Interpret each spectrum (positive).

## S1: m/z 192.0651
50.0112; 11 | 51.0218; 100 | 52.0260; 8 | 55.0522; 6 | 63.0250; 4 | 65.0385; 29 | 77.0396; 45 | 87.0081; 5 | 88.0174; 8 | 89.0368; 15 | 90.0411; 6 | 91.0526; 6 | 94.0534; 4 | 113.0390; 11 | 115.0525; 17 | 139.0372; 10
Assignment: Composition C10H10NO3+; not identified further. Retention 61 s.
Fragment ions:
  139.0372 C7H7O3+
  115.0525 C9H7+
  113.0390 C9H5+
  91.0526 C7H7+
  89.0368 C7H5+
  87.0081 C3H3O3+
  77.0396 C6H5+
  65.0385 C5H5+
  51.0218 C4H3+

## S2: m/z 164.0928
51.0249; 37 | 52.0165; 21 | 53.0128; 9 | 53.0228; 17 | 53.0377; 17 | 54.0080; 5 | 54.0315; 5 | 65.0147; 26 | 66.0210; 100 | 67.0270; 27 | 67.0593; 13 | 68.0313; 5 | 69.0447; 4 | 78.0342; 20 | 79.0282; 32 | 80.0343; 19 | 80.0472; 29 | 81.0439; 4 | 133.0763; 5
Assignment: Ion C7H10N5+, likely [M+H]+ of C7H9N5; structure open. Retention 33 s.
Fragment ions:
  81.0439 C4H5N2+
  79.0282 C4H3N2+
  78.0342 C5H4N+
  69.0447 C3H5N2+
  65.0147 C3HN2+
  53.0377 C4H5+
  53.0128 C2HN2+
  52.0165 C3H2N+
Possible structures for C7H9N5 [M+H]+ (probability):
  43% 6-dimethylaminopurine, CN(C)c1ncnc2nc[nH]c12
  5% N,N-dimethylpurin-4-amine, CN(C)C12N=CN=CC1=NC=N2
  52% none of these

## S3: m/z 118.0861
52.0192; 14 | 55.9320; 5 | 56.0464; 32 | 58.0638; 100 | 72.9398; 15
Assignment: Composition C5H12NO2+; not identified further. Retention 7 s.
Fragment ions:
  58.0638 C3H8N+
  52.0192 C3H2N+

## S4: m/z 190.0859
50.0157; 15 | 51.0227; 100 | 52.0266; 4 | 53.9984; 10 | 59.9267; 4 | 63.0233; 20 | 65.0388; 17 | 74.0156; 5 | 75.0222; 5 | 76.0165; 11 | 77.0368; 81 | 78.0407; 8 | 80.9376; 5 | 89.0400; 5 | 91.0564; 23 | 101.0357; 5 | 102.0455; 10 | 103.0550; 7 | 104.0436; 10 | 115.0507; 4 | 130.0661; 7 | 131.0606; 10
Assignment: Tentative composition C11H12NO2+. Retention 83 s.
Fragment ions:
  130.0661 C9H8N+
  103.0550 C8H7+
  77.0368 C6H5+
  65.0388 C5H5+
  63.0233 C5H3+
  53.9984 C2NO+
  51.0227 C4H3+

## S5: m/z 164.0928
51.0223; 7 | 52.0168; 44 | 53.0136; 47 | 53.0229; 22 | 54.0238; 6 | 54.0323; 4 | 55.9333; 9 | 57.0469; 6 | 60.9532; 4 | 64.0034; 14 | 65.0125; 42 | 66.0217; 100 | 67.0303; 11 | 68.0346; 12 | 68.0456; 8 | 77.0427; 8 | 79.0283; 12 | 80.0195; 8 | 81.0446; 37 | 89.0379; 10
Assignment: Ion C7H10N5+, likely [M+H]+ of C7H9N5; structure open. Retention 40 s.
Fragment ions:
  81.0446 C4H5N2+
  79.0283 C4H3N2+
  67.0303 C3H3N2+
  65.0125 C3HN2+
  54.0323 C3H4N+
  53.0136 C2HN2+
  52.0168 C3H2N+
  51.0223 C4H3+
Possible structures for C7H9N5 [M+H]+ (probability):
  26% 6-dimethylaminopurine, CN(C)c1ncnc2nc[nH]c12
  6% N,N-dimethylpurin-4-amine, CN(C)C12N=CN=CC1=NC=N2
  68% none of these

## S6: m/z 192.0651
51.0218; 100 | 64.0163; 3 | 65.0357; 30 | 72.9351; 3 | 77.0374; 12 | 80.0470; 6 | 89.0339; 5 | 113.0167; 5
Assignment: Composition C10H10NO3+; not identified further. Retention 60 s.
Fragment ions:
  77.0374 C6H5+
  51.0218 C4H3+

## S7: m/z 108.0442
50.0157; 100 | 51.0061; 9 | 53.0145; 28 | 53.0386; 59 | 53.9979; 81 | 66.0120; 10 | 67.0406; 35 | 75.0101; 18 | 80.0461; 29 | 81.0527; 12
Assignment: Composition C6H6NO+; not identified further. Retention 21 s.
Fragment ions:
  53.9979 C2NO+
  53.0386 C4H5+

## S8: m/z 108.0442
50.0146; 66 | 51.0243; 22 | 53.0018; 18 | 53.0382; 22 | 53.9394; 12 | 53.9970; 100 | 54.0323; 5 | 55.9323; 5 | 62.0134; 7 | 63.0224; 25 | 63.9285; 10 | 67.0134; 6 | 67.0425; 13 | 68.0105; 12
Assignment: Composition C6H6NO+; not identified further. Retention 24 s.
Fragment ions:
  63.0224 C5H3+
  54.0323 C3H4N+
  53.9970 C2NO+
  53.0382 C4H5+
  53.0018 C3HO+
  51.0243 C4H3+

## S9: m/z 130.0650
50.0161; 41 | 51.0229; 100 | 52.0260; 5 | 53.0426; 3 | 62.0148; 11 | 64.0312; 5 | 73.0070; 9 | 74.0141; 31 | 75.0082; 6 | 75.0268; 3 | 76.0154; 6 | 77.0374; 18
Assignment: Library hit: Quinoline; C9H7N; [M+H]+; c1ccc2ncccc2c1. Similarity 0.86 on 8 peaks. Retention 79 s.
Fragment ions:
  77.0374 C6H5+ phenyl
  51.0229 C4H3+

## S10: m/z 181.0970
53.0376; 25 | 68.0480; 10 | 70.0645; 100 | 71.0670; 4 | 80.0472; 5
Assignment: Composition C9H13N2O2+; not identified further. Retention 33 s.
Fragment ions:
  70.0645 C4H8N+
  68.0480 C4H6N+
  53.0376 C4H5+

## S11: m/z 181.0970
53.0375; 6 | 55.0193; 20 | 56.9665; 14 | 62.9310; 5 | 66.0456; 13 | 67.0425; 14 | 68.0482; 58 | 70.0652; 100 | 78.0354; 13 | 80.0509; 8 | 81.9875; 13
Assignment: Composition C9H13N2O2+; not identified further. Retention 34 s.
Fragment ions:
  80.0509 C5H6N+
  70.0652 C4H8N+
  68.0482 C4H6N+
  53.0375 C4H5+

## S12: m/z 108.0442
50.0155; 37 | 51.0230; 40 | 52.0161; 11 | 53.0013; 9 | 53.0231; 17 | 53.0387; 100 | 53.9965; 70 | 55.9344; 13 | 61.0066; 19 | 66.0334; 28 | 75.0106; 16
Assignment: Composition C6H6NO+; not identified further. Retention 23 s.
Fragment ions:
  66.0334 C4H4N+
  53.9965 C2NO+
  53.0387 C4H5+
  53.0013 C3HO+
  51.0230 C4H3+

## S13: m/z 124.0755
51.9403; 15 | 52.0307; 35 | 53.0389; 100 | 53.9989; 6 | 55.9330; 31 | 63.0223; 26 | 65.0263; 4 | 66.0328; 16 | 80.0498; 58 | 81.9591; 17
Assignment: Ion C7H10NO+, likely [M+H]+ of C7H9NO; structure open. Retention 38 s.
Fragment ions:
  80.0498 C5H6N+
  66.0328 C4H4N+
  63.0223 C5H3+
  53.9989 C2NO+
  53.0389 C4H5+
Possible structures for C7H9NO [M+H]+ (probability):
  30% 4-amino-2-methylphenol, Cc1cc(N)ccc1O
  4% 4-Methoxyaniline, COc1ccc(N)cc1
  66% none of these

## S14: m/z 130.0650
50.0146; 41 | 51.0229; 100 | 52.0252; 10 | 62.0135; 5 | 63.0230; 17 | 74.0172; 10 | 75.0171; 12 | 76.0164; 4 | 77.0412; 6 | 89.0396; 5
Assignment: [M+H]+ of Quinoline (C9H7N); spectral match. c1ccc2ncccc2c1. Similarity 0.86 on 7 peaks. Retention 78 s.
Fragment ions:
  63.0230 C5H3+
  51.0229 C4H3+

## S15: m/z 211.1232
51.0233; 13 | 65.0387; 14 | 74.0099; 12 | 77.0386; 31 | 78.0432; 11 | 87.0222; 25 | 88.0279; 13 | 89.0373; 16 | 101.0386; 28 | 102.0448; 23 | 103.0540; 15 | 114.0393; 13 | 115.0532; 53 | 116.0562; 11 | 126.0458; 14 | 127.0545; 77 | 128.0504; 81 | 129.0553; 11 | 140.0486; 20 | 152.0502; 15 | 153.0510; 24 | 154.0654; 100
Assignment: Ion C14H15N2+, likely [M+H]+ of C14H14N2; structure open. Retention 79 s.
Fragment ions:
  154.0654 C11H8N+
  152.0502 C11H6N+
  140.0486 C10H6N+
  128.0504 C9H6N+
  127.0545 C10H7+
  115.0532 C9H7+
  103.0540 C8H7+
  101.0386 C8H5+
  89.0373 C7H5+
  77.0386 C6H5+
  65.0387 C5H5+
  51.0233 C4H3+
Possible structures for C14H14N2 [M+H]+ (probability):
  41% 1-propyl-9H-pyrido[3,4-b]indole, CCCc1nccc2c1[nH]c1ccccc12
  59% none of these

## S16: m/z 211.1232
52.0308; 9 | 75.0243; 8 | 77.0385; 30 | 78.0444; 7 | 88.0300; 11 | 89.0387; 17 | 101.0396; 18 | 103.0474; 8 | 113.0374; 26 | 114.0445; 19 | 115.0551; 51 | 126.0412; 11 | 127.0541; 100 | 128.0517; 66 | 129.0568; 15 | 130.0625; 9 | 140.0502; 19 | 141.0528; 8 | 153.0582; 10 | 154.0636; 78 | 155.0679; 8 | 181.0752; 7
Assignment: Ion C14H15N2+, likely [M+H]+ of C14H14N2; structure open. Retention 78 s.
Fragment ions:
  181.0752 C12H9N2+
  154.0636 C11H8N+
  140.0502 C10H6N+
  127.0541 C10H7+
  115.0551 C9H7+
  113.0374 C9H5+
  101.0396 C8H5+
  89.0387 C7H5+
  77.0385 C6H5+
Possible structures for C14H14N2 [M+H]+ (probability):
  41% 1-propyl-9H-pyrido[3,4-b]indole, CCCc1nccc2c1[nH]c1ccccc12
  59% none of these

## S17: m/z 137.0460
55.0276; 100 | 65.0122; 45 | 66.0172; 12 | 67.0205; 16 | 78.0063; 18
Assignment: Ion C5H5N4O+, likely [M+H]+ of C5H4N4O; structure open. Retention 29 s.
Fragment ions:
  65.0122 C3HN2+
  55.0276 C2H3N2+
Possible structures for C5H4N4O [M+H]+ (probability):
  12% 8H-purin-2-ol, Oc1ncc2c(n1)=NCN=2
  12% Allopurinol, Oc1ncnc2n[nH]cc12
  10% Hypoxanthine, Oc1ncnc2nc[nH]c12
  66% none of these

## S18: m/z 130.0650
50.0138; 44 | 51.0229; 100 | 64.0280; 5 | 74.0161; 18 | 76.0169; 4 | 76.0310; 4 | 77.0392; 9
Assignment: [M+H]+, C9H7N, c1ccc2ncccc2c1, Quinoline [level 2]. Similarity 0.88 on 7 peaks. Retention 78 s.
Fragment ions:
  77.0392 C6H5+ phenyl
  51.0229 C4H3+

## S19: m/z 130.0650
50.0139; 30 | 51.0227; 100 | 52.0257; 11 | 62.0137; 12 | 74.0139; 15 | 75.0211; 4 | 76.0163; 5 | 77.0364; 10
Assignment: Level 2: Quinoline | C9H7N | [M+H]+ | c1ccc2ncccc2c1 Stereochemistry is not determined. Retention 83 s.
Fragment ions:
  51.0227 C4H3+

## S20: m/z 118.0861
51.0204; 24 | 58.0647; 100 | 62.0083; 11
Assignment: Composition C5H12NO2+; not identified further. Retention 8 s.
Fragment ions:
  58.0647 C3H8N+

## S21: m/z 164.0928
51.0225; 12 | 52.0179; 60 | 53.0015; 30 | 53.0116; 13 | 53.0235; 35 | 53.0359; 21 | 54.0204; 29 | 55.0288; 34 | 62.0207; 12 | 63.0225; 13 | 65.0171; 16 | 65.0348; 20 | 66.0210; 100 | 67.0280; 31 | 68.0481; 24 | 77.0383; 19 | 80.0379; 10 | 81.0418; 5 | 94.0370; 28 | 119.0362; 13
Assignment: Ion C7H10N5+, likely [M+H]+ of C7H9N5; structure open. Retention 41 s.
Fragment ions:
  119.0362 C5H3N4+
  68.0481 C4H6N+
  67.0280 C3H3N2+
  55.0288 C2H3N2+
  53.0116 C2HN2+
  52.0179 C3H2N+
  51.0225 C4H3+
Possible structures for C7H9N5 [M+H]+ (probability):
  21% 6-dimethylaminopurine, CN(C)c1ncnc2nc[nH]c12
  79% none of these

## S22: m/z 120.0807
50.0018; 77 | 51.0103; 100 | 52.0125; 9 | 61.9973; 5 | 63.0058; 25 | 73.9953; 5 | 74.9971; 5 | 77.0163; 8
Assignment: Composition C8H10N+; not identified further. Retention 75 s.
Fragment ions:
  50.0018 C3N+

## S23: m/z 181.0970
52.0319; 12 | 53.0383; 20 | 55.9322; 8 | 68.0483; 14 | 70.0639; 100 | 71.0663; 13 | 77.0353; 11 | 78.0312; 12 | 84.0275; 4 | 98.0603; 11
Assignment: Composition C9H13N2O2+; not identified further. Retention 34 s.
Fragment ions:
  98.0603 C5H8NO+
  70.0639 C4H8N+
  68.0483 C4H6N+
  53.0383 C4H5+

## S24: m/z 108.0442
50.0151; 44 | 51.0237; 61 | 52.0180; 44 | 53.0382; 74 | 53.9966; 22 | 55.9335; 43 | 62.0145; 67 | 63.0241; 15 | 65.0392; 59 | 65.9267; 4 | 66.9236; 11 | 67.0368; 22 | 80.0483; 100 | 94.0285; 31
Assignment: Composition C6H6NO+; not identified further. Retention 24 s.
Fragment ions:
  94.0285 C5H4NO+
  80.0483 C5H6N+
  65.0392 C5H5+
  63.0241 C5H3+
  53.9966 C2NO+
  53.0382 C4H5+
  52.0180 C3H2N+
  51.0237 C4H3+

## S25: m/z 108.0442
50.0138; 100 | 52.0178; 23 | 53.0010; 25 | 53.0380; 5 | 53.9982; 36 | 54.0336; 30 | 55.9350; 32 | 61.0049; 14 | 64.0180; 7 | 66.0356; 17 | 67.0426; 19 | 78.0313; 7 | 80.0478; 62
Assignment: Composition C6H6NO+; not identified further. Retention 27 s.
Fragment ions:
  80.0478 C5H6N+
  64.0180 C4H2N+
  54.0336 C3H4N+
  53.9982 C2NO+
  53.0380 C4H5+
  53.0010 C3HO+

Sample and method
Organism or sample type: Antarctic bacteria
Acquired on: Agilent QTOF
Medium: M2
Treatment: lipopolysaccharide (LPS)
Study: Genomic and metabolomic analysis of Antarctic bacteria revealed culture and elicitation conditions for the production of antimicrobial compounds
